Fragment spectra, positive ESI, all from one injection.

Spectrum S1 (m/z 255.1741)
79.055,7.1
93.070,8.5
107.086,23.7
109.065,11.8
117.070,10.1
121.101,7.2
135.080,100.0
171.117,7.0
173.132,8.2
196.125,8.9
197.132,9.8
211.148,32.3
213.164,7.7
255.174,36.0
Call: The ion is C18H23O+. RT = 636 s.
Assigned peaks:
  255.174 C18H23O+ (precursor)
  213.164 C16H21+ (C2H2O lost)
  211.148 C16H19+ (C2H4O lost)
  197.132 C15H17+ (C3H6O lost)
  173.132 C13H17+ (C5H6O lost)
  171.117 C13H15+ (C5H8O lost)
  117.070 C9H9+ (C9H14O lost)
  109.065 C7H9O+ (C11H14 lost)
  107.086 C8H11+ (C10H12O lost)
  93.070 C7H9+ (C11H14O lost)
  79.055 C6H7+ (C12H16O lost)

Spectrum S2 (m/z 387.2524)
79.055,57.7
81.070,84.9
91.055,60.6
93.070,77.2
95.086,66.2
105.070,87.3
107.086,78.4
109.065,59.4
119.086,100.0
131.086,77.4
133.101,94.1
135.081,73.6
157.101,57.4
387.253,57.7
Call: The ion is C24H35O4+. RT = 637 s.
Possible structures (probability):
  C#CC(C=CCCCCCCCCCCC=CC(C#C)OC(C)=O)OC(C)=O as [M+H]+, p=6%
  CCCCCC#CC=CC#CCCCCCC1OC(C)(OC)C(C)(OC)OC1=O as [M+H-H2O]+, p=4%
  none of these, p=90%
Assigned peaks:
  387.253 C24H35O4+ (precursor)
  157.101 C12H13+
  119.086 C9H11+
  109.065 C7H9O+
  107.086 C8H11+
  105.070 C8H9+
  95.086 C7H11+
  93.070 C7H9+
  91.055 C7H7+
  81.070 C6H9+
  79.055 C6H7+

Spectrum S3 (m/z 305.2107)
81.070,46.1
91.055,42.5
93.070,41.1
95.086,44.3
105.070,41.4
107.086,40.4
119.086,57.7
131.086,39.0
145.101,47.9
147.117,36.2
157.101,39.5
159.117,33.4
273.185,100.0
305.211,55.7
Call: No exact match. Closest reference: FA 18:4;O ([M+H-H2O]+ 275.2006), shifted by +30.0106 (+CH2O). (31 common, 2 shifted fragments) Ion formula C19H29O3+. The link is tentative. RT = 638 s.
Assigned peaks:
  305.211 C19H29O3+ (precursor)
  159.117 C12H15+ (C7H14O3 lost)
  157.101 C12H13+ (C7H16O3 lost)
  147.117 C11H15+ (C8H14O3 lost)
  119.086 C9H11+ (C10H18O3 lost)
  107.086 C8H11+ (C11H18O3 lost)
  105.070 C8H9+
  95.086 C7H11+
  93.070 C7H9+
  91.055 C7H7+
  81.070 C6H9+

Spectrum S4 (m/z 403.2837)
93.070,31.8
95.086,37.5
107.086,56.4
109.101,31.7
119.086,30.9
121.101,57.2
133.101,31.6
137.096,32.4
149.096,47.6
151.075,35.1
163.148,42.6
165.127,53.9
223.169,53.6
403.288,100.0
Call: Formula C25H38O4, ion [M+H]+. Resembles terpestacin (CC1=CCC2(C)C(=O)C(=O)C(=C(C)CO)C2CCC(C)C(O)CCC(C)=CCC1) but not peak for peak; possibly an isomer. RT = 640 s.
Assigned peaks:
  403.288 C25H39O4+ (precursor)
  151.075 C9H11O2+
  137.096 C9H13O+
  119.086 C9H11+
  109.101 C8H13+
  107.086 C8H11+
  95.086 C7H11+
  93.070 C7H9+

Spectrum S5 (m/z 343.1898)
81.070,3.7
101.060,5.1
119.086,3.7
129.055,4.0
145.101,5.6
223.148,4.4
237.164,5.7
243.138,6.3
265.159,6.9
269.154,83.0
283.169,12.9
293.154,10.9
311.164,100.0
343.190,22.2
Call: The ion is C21H27O4+. RT = 641 s.
Assigned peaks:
  343.190 C21H27O4+ (precursor)
  311.164 C20H23O3+ (CH4O lost)
  293.154 C20H21O2+ (CH6O2 lost)
  283.169 C19H23O2+ (C2H4O2 lost)
  269.154 C18H21O2+ (C3H6O2 lost)
  265.159 C19H21O+ (C2H6O3 lost)
  243.138 C16H19O2+ (C5H8O2 lost)
  237.164 C18H21+ (C3H6O4 lost)
  223.148 C17H19+ (C4H8O4 lost)
  129.055 C6H9O3+
  101.060 C5H9O2+

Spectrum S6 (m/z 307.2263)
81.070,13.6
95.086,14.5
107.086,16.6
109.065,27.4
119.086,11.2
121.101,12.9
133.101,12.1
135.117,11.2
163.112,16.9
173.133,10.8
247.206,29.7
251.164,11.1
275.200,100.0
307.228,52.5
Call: Ion C19H31O3+, likely [M+H]+ of C19H30O3; structure open. RT = 642 s.
Assigned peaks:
  307.228 C19H31O3+ (precursor)
  275.200 C18H27O2+ (CH4O lost)
  251.164 C15H23O3+ (C4H8 lost)
  247.206 C17H27O+ (C2H4O2 lost)
  173.133 C13H17+ (C6H14O3 lost)
  163.112 C11H15O+ (C8H16O2 lost)
  135.117 C10H15+ (C9H16O3 lost)
  119.086 C9H11+ (C10H20O3 lost)
  109.065 C7H9O+ (C12H22O2 lost)
  107.086 C8H11+
  95.086 C7H11+
  81.070 C6H9+

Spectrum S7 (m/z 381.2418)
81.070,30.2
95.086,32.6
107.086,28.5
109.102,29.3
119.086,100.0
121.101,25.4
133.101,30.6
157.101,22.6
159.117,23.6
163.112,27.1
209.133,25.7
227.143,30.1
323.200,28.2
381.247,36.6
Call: The ion is C25H33O3+. RT = 644 s.
Assigned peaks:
  381.247 C25H33O3+ (precursor)
  323.200 C22H27O2+ (C3H6O lost)
  227.143 C16H19O+ (C9H14O2 lost)
  209.133 C16H17+ (C9H16O3 lost)
  163.112 C11H15O+
  159.117 C12H15+
  157.101 C12H13+
  119.086 C9H11+
  109.102 C8H13+
  107.086 C8H11+
  95.086 C7H11+
  81.070 C6H9+

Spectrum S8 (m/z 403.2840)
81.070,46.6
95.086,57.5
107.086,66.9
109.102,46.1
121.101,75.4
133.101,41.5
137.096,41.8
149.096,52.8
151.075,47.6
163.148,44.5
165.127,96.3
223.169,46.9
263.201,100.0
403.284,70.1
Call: The ion is C25H39O4+. RT = 652 s.
Assigned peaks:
  403.284 C25H39O4+ (precursor)
  263.201 C17H27O2+ (C8H12O2 lost)
  223.169 C14H23O2+ (C11H16O2 lost)
  165.127 C11H17O+
  163.148 C12H19+
  151.075 C9H11O2+
  137.096 C9H13O+
  109.102 C8H13+
  107.086 C8H11+
  95.086 C7H11+
  81.070 C6H9+

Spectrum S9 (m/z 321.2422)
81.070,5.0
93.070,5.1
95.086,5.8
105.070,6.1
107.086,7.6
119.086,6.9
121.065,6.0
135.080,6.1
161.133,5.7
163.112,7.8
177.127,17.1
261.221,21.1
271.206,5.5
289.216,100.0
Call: The ion is C20H33O3+. RT = 653 s.
Assigned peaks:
  289.216 C19H29O2+ (CH4O lost)
  271.206 C19H27O+ (CH6O2 lost)
  261.221 C18H29O+ (C2H4O2 lost)
  177.127 C12H17O+ (C8H16O2 lost)
  163.112 C11H15O+ (C9H18O2 lost)
  161.133 C12H17+ (C8H16O3 lost)
  121.065 C8H9O+
  119.086 C9H11+
  107.086 C8H11+
  105.070 C8H9+
  95.086 C7H11+
  93.070 C7H9+
  81.070 C6H9+

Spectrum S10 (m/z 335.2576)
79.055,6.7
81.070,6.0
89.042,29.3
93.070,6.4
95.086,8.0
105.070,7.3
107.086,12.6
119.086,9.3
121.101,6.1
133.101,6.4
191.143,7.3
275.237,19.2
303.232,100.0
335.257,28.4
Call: Ion C21H35O3+, likely [M+H]+ of C21H34O3; structure open. RT = 655 s.
Assigned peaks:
  335.257 C21H35O3+ (precursor)
  303.232 C20H31O2+ (CH4O lost)
  275.237 C19H31O+ (C2H4O2 lost)
  191.143 C13H19O+ (C8H16O2 lost)
  119.086 C9H11+
  107.086 C8H11+
  105.070 C8H9+
  95.086 C7H11+
  93.070 C7H9+
  81.070 C6H9+
  79.055 C6H7+

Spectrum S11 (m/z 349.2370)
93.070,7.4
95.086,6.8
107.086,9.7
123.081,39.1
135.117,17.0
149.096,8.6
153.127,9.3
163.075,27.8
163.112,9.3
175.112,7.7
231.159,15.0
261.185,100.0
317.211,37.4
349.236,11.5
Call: The ion is C21H33O4+. RT = 655 s.
Assigned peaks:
  349.236 C21H33O4+ (precursor)
  317.211 C20H29O3+ (CH4O lost)
  261.185 C17H25O2+ (C4H8O2 lost)
  231.159 C12H23O4+ (C9H10 lost)
  175.112 C12H15O+ (C9H18O3 lost)
  163.112 C11H15O+ (C10H18O3 lost)
  163.075 C10H11O2+ (C11H22O2 lost)
  153.127 C10H17O+ (C11H16O3 lost)
  135.117 C10H15+
  107.086 C8H11+
  95.086 C7H11+
  93.070 C7H9+

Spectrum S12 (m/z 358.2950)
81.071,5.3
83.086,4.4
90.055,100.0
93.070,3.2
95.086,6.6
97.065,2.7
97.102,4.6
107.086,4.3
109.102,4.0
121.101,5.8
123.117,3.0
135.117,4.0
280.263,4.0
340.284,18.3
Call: Level 3: related to the [M+H]+ ion of 2-(3-hydroxyheptadecanamido)acetic acid, CCCCCCCCCCCCCCC(O)CC(=O)NCC(=O)O, with +CH2 (+14.0157 Da). 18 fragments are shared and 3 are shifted. Ion C20H40NO4+, neutral C20H39NO4. Likely change: one more CH2 (methylated form or homolog). The scaffold is a hypothesis. RT = 663 s.
Assigned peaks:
  340.284 C20H38NO3+ (H2O lost)
  280.263 C18H34NO+ (C2H6O3 lost)
  135.117 C10H15+
  123.117 C9H15+
  109.102 C8H13+
  107.086 C8H11+
  97.102 C7H13+
  97.065 C6H9O+
  95.086 C7H11+
  93.070 C7H9+
  90.055 C3H8NO2+
  83.086 C6H11+
  81.071 C6H9+

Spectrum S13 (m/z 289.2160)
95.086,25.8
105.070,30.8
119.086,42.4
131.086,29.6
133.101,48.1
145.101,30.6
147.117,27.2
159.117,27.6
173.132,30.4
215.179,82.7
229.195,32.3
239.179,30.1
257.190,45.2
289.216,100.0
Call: The ion is C19H29O2+. RT = 665 s.
Assigned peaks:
  289.216 C19H29O2+ (precursor)
  257.190 C18H25O+ (CH4O lost)
  239.179 C18H23+ (CH6O2 lost)
  229.195 C17H25+ (C2H4O2 lost)
  215.179 C16H23+ (C3H6O2 lost)
  173.132 C13H17+ (C6H12O2 lost)
  159.117 C12H15+ (C7H14O2 lost)
  147.117 C11H15+ (C8H14O2 lost)
  119.086 C9H11+ (C10H18O2 lost)
  105.070 C8H9+ (C11H20O2 lost)
  95.086 C7H11+ (C12H18O2 lost)

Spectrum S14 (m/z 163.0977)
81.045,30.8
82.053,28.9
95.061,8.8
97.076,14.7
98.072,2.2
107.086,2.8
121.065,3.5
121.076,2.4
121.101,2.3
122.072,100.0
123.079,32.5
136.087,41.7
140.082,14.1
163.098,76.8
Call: The ion is C8H11N4+. RT = 668 s.
Assigned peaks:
  163.098 C8H11N4+ (precursor)
  136.087 C7H10N3+ (HCN lost)
  122.072 C6H8N3+ (C2H3N lost)
  97.076 C5H9N2+ (C3H2N2 lost)
  95.061 C5H7N2+ (C3H4N2 lost)
  81.045 C4H5N2+ (C4H6N2 lost)

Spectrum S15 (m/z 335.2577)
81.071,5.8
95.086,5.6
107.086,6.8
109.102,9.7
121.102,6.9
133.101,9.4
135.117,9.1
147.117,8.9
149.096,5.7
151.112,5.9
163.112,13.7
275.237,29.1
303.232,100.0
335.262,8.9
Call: Level 3: related to the [M+H]+ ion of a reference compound, C=C1CCC2C(C)(C)CCCC2(C)C1CCC(=CC(=O)OC)COC(C)=O, with -C2H2O (-42.0106 Da). 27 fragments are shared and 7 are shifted. That gives C21H34O3 ([M+H]+). Likely change: an acetyl group removed. The link is tentative. RT = 672 s.
Assigned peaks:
  335.262 C21H35O3+ (precursor)
  303.232 C20H31O2+ (CH4O lost)
  275.237 C19H31O+ (C2H4O2 lost)
  151.112 C10H15O+ (C11H20O2 lost)
  147.117 C11H15+ (C10H20O3 lost)
  135.117 C10H15+
  109.102 C8H13+
  107.086 C8H11+
  95.086 C7H11+
  81.071 C6H9+

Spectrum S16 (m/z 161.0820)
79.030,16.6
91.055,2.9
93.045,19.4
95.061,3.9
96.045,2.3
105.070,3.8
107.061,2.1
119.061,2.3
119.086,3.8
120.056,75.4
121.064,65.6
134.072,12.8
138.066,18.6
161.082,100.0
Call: The ion is C8H9N4+. RT = 672 s.
Assigned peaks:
  161.082 C8H9N4+ (precursor)
  134.072 C7H8N3+ (HCN lost)
  121.064 C6H7N3+•
  120.056 C6H6N3+ (C2H3N lost)
  95.061 C5H7N2+ (C3H2N2 lost)
  93.045 C5H5N2+ (C3H4N2 lost)
  79.030 C4H3N2+ (C4H6N2 lost)

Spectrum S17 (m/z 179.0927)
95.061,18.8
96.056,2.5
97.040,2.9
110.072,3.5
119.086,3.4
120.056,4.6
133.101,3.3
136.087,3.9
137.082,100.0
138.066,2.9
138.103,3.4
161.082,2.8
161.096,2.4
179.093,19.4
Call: The ion is C8H11N4O+. RT = 675 s.
Assigned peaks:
  179.093 C8H11N4O+ (precursor)
  137.082 C6H9N4+ (C2H2O lost)
  120.056 C6H6N3+ (C2H5NO lost)
  95.061 C5H7N2+ (C3H4N2O lost)

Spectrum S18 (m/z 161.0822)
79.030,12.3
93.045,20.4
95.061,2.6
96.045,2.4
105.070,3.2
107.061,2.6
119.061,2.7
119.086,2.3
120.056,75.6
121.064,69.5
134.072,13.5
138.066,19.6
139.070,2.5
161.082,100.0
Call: The ion is C8H9N4+. RT = 678 s.
Assigned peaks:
  161.082 C8H9N4+ (precursor)
  134.072 C7H8N3+ (HCN lost)
  121.064 C6H7N3+•
  120.056 C6H6N3+ (C2H3N lost)
  93.045 C5H5N2+ (C3H4N2 lost)
  79.030 C4H3N2+ (C4H6N2 lost)

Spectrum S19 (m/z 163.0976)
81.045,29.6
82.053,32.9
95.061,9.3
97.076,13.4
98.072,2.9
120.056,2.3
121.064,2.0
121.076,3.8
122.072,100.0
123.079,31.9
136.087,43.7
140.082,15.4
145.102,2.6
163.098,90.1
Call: The ion is C8H11N4+. RT = 679 s.
Assigned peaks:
  163.098 C8H11N4+ (precursor)
  136.087 C7H10N3+ (HCN lost)
  122.072 C6H8N3+ (C2H3N lost)
  97.076 C5H9N2+ (C3H2N2 lost)
  95.061 C5H7N2+ (C3H4N2 lost)
  81.045 C4H5N2+ (C4H6N2 lost)

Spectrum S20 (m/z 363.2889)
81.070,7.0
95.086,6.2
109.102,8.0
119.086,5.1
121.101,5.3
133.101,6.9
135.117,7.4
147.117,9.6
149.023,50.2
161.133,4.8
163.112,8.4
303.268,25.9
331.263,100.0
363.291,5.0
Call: The ion is C23H39O3+. RT = 680 s.
Assigned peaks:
  363.291 C23H39O3+ (precursor)
  331.263 C22H35O2+ (CH4O lost)
  303.268 C21H35O+ (C2H4O2 lost)
  163.112 C11H15O+
  161.133 C12H17+
  147.117 C11H15+
  135.117 C10H15+
  119.086 C9H11+
  109.102 C8H13+
  95.086 C7H11+
  81.070 C6H9+

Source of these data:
Source given for the study: environmental samples
Instrument: Q Exactive
Sample: material: seawater dissolved organic matter; extract: PPL solid-phase extraction
Project: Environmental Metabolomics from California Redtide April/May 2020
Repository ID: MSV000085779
